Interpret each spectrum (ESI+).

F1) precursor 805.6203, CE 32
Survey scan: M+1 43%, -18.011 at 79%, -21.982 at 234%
dominant [>50%]:
86.096 [C5H12N+]; 622.554
intermediate [10-50%]:
146.982 [C2H5NaO4P+]; 184.073; 746.546 [C42H78NNaO6P+ (C3H9N lost)]; 805.619 [precursor]
minor [<10%]:
71.073; 104.107 [C5H14NO+]; 125.000; 478.328; 490.366 [C26H53NO5P+]; 504.344; 582.568
Call: [M+Na]+ of SM 40:3;O2, C45H87N2O6P. (p = 0.97). Retention time: 18.7 min.

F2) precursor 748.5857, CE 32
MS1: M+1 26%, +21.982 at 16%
dominant [>50%]:
184.074 [C5H15NO4P+]
minor [<10%]:
86.096 [C5H12N+]; 125.000 [C2H6O4P+]; 164.008
Call: phosphatidylcholine; PC 33:0; C41H82NO8P; [M+H]+. Retention time: 18.7 min.

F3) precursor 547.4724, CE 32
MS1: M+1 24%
dominant [>50%]:
547.475 [precursor]
intermediate [10-50%]:
57.070 [C4H9+]; 67.054 [C5H7+]; 69.070 [C5H9+]; 71.086 [C5H11+]; 81.070 [C6H9+]; 83.086 [C6H11+]; 85.101 [C6H13+]; 95.085 [C7H11+]; 109.101 [C8H13+]; 123.118 [C9H15+]; 211.206 [C14H27O+]; 263.237 [C18H31O+]
minor [<10%]:
55.054 [C4H7+]; 93.070 [C7H9+]; 97.101 [C7H13+]; 107.085 [C8H11+]; 121.102 [C9H13+]; 135.117 [C10H15+]; 137.133 [C10H17+]; 163.150; 285.240
Call: Likely formula C35H64O5 ([M+H-H2O]+, ion C35H63O4+). (p = 0.92). Retention time: 18.7 min.

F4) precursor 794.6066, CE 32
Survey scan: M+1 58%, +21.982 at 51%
dominant [>50%]:
184.074 [C5H15NO4P+]
intermediate [10-50%]:
86.096 [C5H12N+]
minor [<10%]:
125.000 [C2H6O4P+]
Call: [M+H]+ of PC O-38:5, C46H84NO7P (rule-based lipid annotation). Only the total of carbons and double bonds is known. Retention time: 18.7 min.

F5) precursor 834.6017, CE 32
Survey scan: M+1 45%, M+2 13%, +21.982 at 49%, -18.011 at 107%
dominant [>50%]:
184.073 [C5H15NO4P+]
intermediate [10-50%]:
86.096 [C5H12N+]
minor [<10%]:
125.000 [C2H6O4P+]
Call: [M+H]+ of PC 40:6, C48H84NO8P. (p = 0.97). Retention time: 18.7 min.

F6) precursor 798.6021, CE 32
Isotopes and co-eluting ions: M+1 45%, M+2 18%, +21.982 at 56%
dominant [>50%]:
184.074 [C5H15NO4P+]
intermediate [10-50%]:
86.096 [C5H12N+]
minor [<10%]:
125.000 [C2H6O4P+]
Call: Composition C45H85NO8P+; not identified further. (p = 1.00). Retention time: 18.7 min.

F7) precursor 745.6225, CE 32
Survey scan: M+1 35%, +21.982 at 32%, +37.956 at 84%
dominant [>50%]:
184.074 [C5H15NO4P+]
minor [<10%]:
86.096 [C5H12N+]; 125.000 [C2H6O4P+]
Call: Lipid: SM 37:1;O2 (C42H85N2O6P, [M+H]+). Retention time: 18.7 min.

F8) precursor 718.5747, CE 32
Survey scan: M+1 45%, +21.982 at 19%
dominant [>50%]:
184.073 [C5H15NO4P+]
minor [<10%]:
86.096 [C5H12N+]; 125.000 [C2H6O4P+]
Call: Likely formula C40H80NO7P ([M+H]+, ion C40H81NO7P+). Class: Glycerophospholipids. (p = 0.97). Retention time: 18.8 min.

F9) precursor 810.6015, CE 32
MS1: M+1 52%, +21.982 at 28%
dominant [>50%]:
184.073 [C5H15NO4P+]
intermediate [10-50%]:
86.096 [C5H12N+]
minor [<10%]:
125.000 [C2H6O4P+]
Call: [M+H]+ of PC 38:4, C46H84NO8P (rule-based lipid annotation). Retention time: 18.8 min.

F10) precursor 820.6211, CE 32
dominant [>50%]:
184.073 [C5H15NO4P+]
intermediate [10-50%]:
86.096 [C5H12N+]
minor [<10%]:
125.000 [C2H6O4P+]; 146.982
Call: Likely formula C48H86NO7P ([M+H]+, ion C48H87NO7P+). (p = 0.92). Retention time: 18.8 min.

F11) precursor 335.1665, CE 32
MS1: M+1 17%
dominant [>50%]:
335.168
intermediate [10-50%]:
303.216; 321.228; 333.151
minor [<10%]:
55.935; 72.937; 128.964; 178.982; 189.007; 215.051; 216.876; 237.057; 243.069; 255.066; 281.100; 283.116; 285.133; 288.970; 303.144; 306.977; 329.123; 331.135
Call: Unknown. Retention time: 18.8 min.

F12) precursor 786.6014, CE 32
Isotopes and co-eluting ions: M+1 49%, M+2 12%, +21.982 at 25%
dominant [>50%]:
184.073 [C5H15NO4P+]
intermediate [10-50%]:
86.096 [C5H12N+]
minor [<10%]:
125.000 [C2H6O4P+]
Call: Composition C44H85NO8P+; not identified further. (p = 1.00). Retention time: 18.8 min.

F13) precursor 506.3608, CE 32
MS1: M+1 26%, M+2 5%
dominant [>50%]:
506.361 [precursor]
intermediate [10-50%]:
86.096 [C5H12N+]; 125.000 [C2H6O4P+]; 163.016 [C5H8O4P+]; 447.287 [C23H44O6P+ (C3H9N lost)]
minor [<10%]:
57.070 [C4H9+]; 71.073; 71.086 [C5H11+]; 85.101 [C6H13+]; 95.086 [C7H11+]; 181.026 [C5H10O5P+]; 184.073 [C5H15NO4P+]
Call: Composition C26H53NO6P+; not identified further. Class: Glycerophospholipids. (p = 1.00). Retention time: 18.8 min.

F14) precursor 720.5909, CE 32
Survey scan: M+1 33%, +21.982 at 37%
dominant [>50%]:
184.074 [C5H15NO4P+]
minor [<10%]:
86.096 [C5H12N+]; 125.000 [C2H6O4P+]
Call: ether phosphatidylcholine; PC O-32:0; C40H82NO7P; [M+H]+. Retention time: 18.9 min.

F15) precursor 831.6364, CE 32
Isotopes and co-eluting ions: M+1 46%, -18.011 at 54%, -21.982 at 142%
dominant [>50%]:
648.569; 772.562 [C44H80NNaO6P+ (C3H9N lost)]
intermediate [10-50%]:
86.096 [C5H12N+]; 146.982 [C2H5NaO4P+]; 184.073; 831.636 [precursor]
minor [<10%]:
71.073; 185.077
Call: Likely formula C47H89N2O6P ([M+Na]+, ion C47H89N2NaO6P+). (p = 0.98). Retention time: 18.9 min.

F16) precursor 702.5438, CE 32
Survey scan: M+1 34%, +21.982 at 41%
dominant [>50%]:
339.289 [C21H39O3+]
intermediate [10-50%]:
95.086 [C7H11+]; 313.274 [C19H37O3+]; 364.261 [C18H39NO4P+]
minor [<10%]:
57.070 [C4H9+]; 67.054 [C5H7+]; 69.070 [C5H9+]; 81.070 [C6H9+]; 83.086 [C6H11+]; 97.102 [C7H13+]; 109.101 [C8H13+]; 121.101 [C9H13+]; 135.117 [C10H15+]; 266.281; 311.258 [C19H35O3+]
Call: Composition C39H77NO7P+; not identified further. (p = 1.00). Retention time: 19.0 min.

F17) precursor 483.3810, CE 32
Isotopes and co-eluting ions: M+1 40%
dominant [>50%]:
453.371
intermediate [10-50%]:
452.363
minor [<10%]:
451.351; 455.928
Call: Unassigned. Retention time: 19.0 min.

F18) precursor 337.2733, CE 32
dominant [>50%]:
337.274 [precursor]
intermediate [10-50%]:
67.054 [C5H7+]; 69.070 [C5H9+]; 81.070 [C6H9+]; 83.085 [C6H11+]; 95.086 [C7H11+]; 109.101 [C8H13+]; 202.873; 218.867; 220.884; 290.965; 308.977
minor [<10%]:
55.055 [C4H7+]; 57.034 [C3H5O+]; 93.070 [C7H9+]; 97.101 [C7H13+]; 107.085 [C8H11+]; 121.102 [C9H13+]; 123.117 [C9H15+]; 201.865; 203.878; 242.906
Call: Composition C21H37O3+; not identified further. May be an in-source fragment. (p = 0.98). Retention time: 19.0 min.

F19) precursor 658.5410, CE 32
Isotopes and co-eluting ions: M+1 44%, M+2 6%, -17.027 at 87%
dominant [>50%]:
337.273 [C21H37O3+]
intermediate [10-50%]:
67.054 [C5H7+]; 81.070 [C6H9+]; 91.054 [C7H7+]; 93.070 [C7H9+]; 95.086 [C7H11+]; 105.070 [C8H9+]; 107.085 [C8H11+]; 109.101 [C8H13+]; 119.086 [C9H11+]; 121.102 [C9H13+]; 133.101 [C10H13+]; 203.180 [C15H23+]; 269.226 [C20H29+]; 287.238 [C20H31O+]; 361.273 [C23H37O3+]; 623.504 [C41H67O4+ (H2O + NH3 lost)]
minor [<10%]:
69.070 [C5H9+]; 79.054 [C6H7+]; 131.086 [C10H11+]; 145.101 [C11H13+]; 147.117 [C11H15+]
Call: DG 18:2_20:4, C41H68O5, [M+NH4]+; diacylglycerol by its class-specific fragments. Retention time: 19.0 min.

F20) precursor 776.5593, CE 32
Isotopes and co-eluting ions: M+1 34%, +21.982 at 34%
dominant [>50%]:
184.074 [C5H15NO4P+]; 385.274 [C25H37O3+]
intermediate [10-50%]:
67.054 [C5H7+]; 79.054 [C6H7+]; 81.070 [C6H9+]; 91.054 [C7H7+]; 93.070 [C7H9+]; 185.076; 294.315 [C20H40N+]; 392.292 [C20H43NO4P+]
minor [<10%]:
86.096 [C5H12N+]; 95.086 [C7H11+]; 105.070 [C8H9+]; 107.086 [C8H11+]; 117.070 [C9H9+]; 119.086 [C9H11+]; 121.101 [C9H13+]; 125.000 [C2H6O4P+]; 131.086 [C10H11+]; 133.101 [C10H13+]; 145.101 [C11H13+]; 307.301 [C21H39O+]
Call: Composition C45H79NO7P+; not identified further. Class: Glycerophospholipids. (p = 1.00). Retention time: 19.0 min.

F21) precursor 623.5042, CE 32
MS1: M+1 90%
dominant [>50%]:
81.070 [C6H9+]; 95.086 [C7H11+]; 337.274 [C21H37O3+]; 623.506 [precursor]
intermediate [10-50%]:
55.055 [C4H7+]; 67.054 [C5H7+]; 69.070 [C5H9+]; 79.054 [C6H7+]; 83.086 [C6H11+]; 91.054 [C7H7+]; 93.070 [C7H9+]; 105.070 [C8H9+]; 107.085 [C8H11+]; 109.102 [C8H13+]; 117.070 [C9H9+]; 119.086 [C9H11+]; 121.101 [C9H13+]; 123.117 [C9H15+]; 131.086 [C10H11+]; 133.101 [C10H13+]; 147.117 [C11H15+]; 203.181 [C15H23+]
Call: Composition C41H67O4+; not identified further. (p = 0.97). Retention time: 19.0 min.

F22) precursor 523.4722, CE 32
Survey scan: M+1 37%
dominant [>50%]:
523.472 [precursor]
intermediate [10-50%]:
57.070 [C4H9+]; 69.070 [C5H9+]; 71.086 [C5H11+]; 81.070 [C6H9+]; 83.086 [C6H11+]; 85.101 [C6H13+]; 95.086 [C7H11+]; 109.101 [C8H13+]; 123.117 [C9H15+]; 211.206 [C14H27O+]
minor [<10%]:
55.055 [C4H7+]; 67.054 [C5H7+]; 97.101 [C7H13+]; 111.117 [C8H15+]; 125.133 [C9H17+]; 137.132 [C10H17+]; 151.149 [C11H19+]; 239.236 [C16H31O+]; 302.788; 495.908
Call: Composition C33H63O4+; not identified further. (p = 1.00). Retention time: 19.0 min.

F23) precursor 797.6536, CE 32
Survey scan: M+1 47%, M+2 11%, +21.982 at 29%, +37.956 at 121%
dominant [>50%]:
184.074 [C5H15NO4P+]
intermediate [10-50%]:
86.096 [C5H12N+]
minor [<10%]:
125.000 [C2H6O4P+]; 185.077
Call: Composition C46H90N2O6P+; not identified further. (p = 0.98). Retention time: 19.0 min.

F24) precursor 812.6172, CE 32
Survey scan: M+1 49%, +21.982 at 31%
dominant [>50%]:
184.073 [C5H15NO4P+]
intermediate [10-50%]:
86.096 [C5H12N+]
minor [<10%]:
125.000 [C2H6O4P+]
Call: [M+H]+ of PC 38:3, C46H86NO8P. (p = 0.98). Retention time: 19.1 min.

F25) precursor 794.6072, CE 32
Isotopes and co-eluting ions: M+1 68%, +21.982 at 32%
dominant [>50%]:
184.073 [C5H15NO4P+]
intermediate [10-50%]:
86.096 [C5H12N+]
minor [<10%]:
125.000 [C2H6O4P+]
Call: Level 3: PC O-38:5 | C46H84NO7P | [M+H]+. Retention time: 19.1 min.

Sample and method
Sample origin: Homo sapiens
Acquired on: Thermo Q Exactive HF-X Orbitrap
Material: NIST SRM 1950 blood plasma
Run type: standard
Run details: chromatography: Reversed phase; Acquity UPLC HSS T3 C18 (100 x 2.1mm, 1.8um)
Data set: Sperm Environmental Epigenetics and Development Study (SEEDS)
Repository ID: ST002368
